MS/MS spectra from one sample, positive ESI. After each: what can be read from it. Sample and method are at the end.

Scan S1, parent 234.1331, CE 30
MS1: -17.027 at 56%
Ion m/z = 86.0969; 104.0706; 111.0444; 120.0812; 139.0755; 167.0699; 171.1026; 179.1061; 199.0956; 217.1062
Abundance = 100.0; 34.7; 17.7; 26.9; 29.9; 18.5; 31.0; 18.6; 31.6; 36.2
label = -; -; C6H7O2+; -; C8H11O2+ loss of C2H9NO3; C9H11O3+ loss of CH9NO2; C9H15O3+ loss of CH5NO2; -; -; -
Assignment: Ion formula C10H20NO5+; adduct and structure open. Estimated probability 0.99. Elutes at 8.1 min.

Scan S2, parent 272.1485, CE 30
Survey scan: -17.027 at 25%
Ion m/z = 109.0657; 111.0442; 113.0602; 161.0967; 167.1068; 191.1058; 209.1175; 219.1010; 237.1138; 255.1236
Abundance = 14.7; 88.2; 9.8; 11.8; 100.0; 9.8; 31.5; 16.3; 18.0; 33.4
label = C7H9O+; C6H7O2+; C6H9O2+; C11H13O+; C10H15O2+; -; C12H17O3+ loss of CH5NO2; -; C13H17O4+ loss of H2O + NH3; C13H19O5+ loss of NH3
Assignment: Likely formula C13H18O5 ([M+NH4]+, ion C13H22NO5+). Estimated probability 0.85. Elutes at 7.5 min.

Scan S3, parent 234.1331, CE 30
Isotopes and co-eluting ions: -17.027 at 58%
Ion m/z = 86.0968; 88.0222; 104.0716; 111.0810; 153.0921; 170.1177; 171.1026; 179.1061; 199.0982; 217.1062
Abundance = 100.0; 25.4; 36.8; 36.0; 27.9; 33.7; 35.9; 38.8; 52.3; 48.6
label = -; -; -; C7H11O+; C9H13O2+ loss of CH7NO3; C9H16NO2+ loss of CH2O2 + H2O; C9H15O3+ loss of CH5NO2; -; -; -
Assignment: Ion formula C10H20NO5+; adduct and structure open. Estimated probability 1.00. Elutes at 7.9 min.

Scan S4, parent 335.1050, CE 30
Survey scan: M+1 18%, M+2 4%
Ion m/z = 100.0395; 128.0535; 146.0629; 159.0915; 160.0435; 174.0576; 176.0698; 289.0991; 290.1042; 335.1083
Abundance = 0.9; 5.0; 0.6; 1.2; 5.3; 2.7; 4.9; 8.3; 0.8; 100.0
label = C4H6NO2+; C6H10NS+; -; C10H11N2+; C6H10NO2S+; -; -; -; -; C16H19N2O4S+ precursor
Assignment: C16H18N2O4S, seen as [M+H]+. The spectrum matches Penicillin G, CC1(C)SC2C(NC(=O)Cc3ccccc3)C(=O)N2C1C(=O)O (MSI level 2). Compound class: Carboxylic acids and derivatives. Elutes at 7.8 min.

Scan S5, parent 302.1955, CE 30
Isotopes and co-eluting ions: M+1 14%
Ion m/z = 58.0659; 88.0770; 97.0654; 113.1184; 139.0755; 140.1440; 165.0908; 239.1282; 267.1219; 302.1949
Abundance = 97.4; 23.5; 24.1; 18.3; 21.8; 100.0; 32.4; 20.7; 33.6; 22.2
label = C3H8N+; -; C6H9O+; -; C8H11O2+; C9H18N+; C10H13O2+; C13H19O4+ loss of C2H9NO; -; C15H28NO5+ precursor
Assignment: Ion formula C15H28NO5+; adduct and structure open. Estimated probability 0.99. Elutes at 8.0 min.

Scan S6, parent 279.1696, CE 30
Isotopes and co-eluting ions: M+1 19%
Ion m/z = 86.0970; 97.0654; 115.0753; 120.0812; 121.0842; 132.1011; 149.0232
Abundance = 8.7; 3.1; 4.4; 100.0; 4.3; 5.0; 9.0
label = C5H12N+; -; -; C8H10N+; -; -; -
Assignment: H-Phe-Leu-OH, C15H22N2O3, [M+H]+, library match (level 2). SMILES CC(C)CC(NC(=O)C(N)Cc1ccccc1)C(=O)O Ambiguous: Phenylalanylisoleucine (CCC(C)C(NC(=O)C(N)Cc1ccccc1)C(=O)O) fits too. Belongs to Carboxylic acids and derivatives. Elutes at 7.4 min.

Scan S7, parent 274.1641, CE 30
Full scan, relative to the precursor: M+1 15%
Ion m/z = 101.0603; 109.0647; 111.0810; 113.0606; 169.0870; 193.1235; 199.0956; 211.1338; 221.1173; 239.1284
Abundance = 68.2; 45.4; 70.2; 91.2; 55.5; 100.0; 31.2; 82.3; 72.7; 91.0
label = C5H9O2+; C7H9O+; C7H11O+; C6H9O2+; C9H13O3+; C12H17O2+ loss of CH7NO3; -; C12H19O3+ loss of CH5NO2; C13H17O3+ loss of 2 H2O + NH3; C13H19O4+ loss of H2O + NH3
Assignment: Ion formula C13H24NO5+; adduct and structure open. Estimated probability 1.00. Elutes at 7.6 min.

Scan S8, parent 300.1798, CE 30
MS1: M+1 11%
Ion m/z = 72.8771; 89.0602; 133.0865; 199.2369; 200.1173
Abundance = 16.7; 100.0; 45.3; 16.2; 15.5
label = -; C4H9O2+; C6H13O3+; -; -
Assignment: Ion formula C15H26NO5+; adduct and structure open. Estimated probability 0.93. Elutes at 7.5 min.

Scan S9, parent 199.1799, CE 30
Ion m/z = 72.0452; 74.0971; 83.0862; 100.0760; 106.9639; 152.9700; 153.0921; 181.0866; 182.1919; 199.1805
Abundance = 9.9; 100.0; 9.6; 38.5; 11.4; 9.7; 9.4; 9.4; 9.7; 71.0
label = C3H6NO+; C4H12N+; C6H11+; C5H10NO+ loss of C6H13N; -; -; -; -; -; C11H23N2O+ precursor
Assignment: Likely formula C11H22N2O ([M+H]+, ion C11H23N2O+). Likely class: Organic carbonic acids and derivatives. Estimated probability 0.92. Elutes at 7.4 min.
Structure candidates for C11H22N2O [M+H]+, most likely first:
  3-cyclohexyl-1,1-diethylurea, CCN(CC)C(=O)NC1CCCCC1 0.16
  something else 0.84

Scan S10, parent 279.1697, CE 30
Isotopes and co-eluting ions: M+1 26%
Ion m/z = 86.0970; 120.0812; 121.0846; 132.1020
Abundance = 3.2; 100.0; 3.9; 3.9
label = C5H12N+; C8H10N+; -; C6H14NO2+
Assignment: [M+H]+, C15H22N2O3, CC(C)CC(NC(=O)C(N)Cc1ccccc1)C(=O)O, H-Phe-Leu-OH [level 2] Alternative with the same formula: Phenylalanylisoleucine (CCC(C)C(NC(=O)C(N)Cc1ccccc1)C(=O)O). (Organic acids and derivatives / Carboxylic acids and derivatives). Elutes at 7.9 min.

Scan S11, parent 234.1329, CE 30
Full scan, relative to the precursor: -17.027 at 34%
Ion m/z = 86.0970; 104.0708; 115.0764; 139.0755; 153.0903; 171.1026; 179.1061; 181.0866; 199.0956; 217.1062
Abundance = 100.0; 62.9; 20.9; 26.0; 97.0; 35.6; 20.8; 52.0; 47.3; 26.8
label = -; -; C6H11O2+; C8H11O2+ loss of C2H9NO3; -; C9H15O3+ loss of CH5NO2; -; C10H13O3+ loss of 2 H2O + NH3; -; -
Assignment: Ion formula C10H20NO5+; adduct and structure open. Estimated probability 1.00. Elutes at 7.6 min.

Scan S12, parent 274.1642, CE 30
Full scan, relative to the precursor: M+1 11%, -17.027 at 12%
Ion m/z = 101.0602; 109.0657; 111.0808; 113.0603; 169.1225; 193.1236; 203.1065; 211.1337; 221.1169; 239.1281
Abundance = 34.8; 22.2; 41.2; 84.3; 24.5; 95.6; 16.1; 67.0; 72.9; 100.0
label = C5H9O2+; C7H9O+; C7H11O+; C6H9O2+; C10H17O2+; C12H17O2+ loss of CH7NO3; C13H15O2+ loss of H9NO3; C12H19O3+ loss of CH5NO2; -; C13H19O4+ loss of H2O + NH3
Assignment: Ion formula C13H24NO5+; adduct and structure open. Estimated probability 1.00. Elutes at 7.8 min.

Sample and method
Species: Homo sapiens
MS platform: Agilent 6545 QTOF
Genotype: KDM2B knockdown (shKDM2B)
Material: breast cancer cells
Strain: MDA-MB-231
Extract: 80% methanol
Run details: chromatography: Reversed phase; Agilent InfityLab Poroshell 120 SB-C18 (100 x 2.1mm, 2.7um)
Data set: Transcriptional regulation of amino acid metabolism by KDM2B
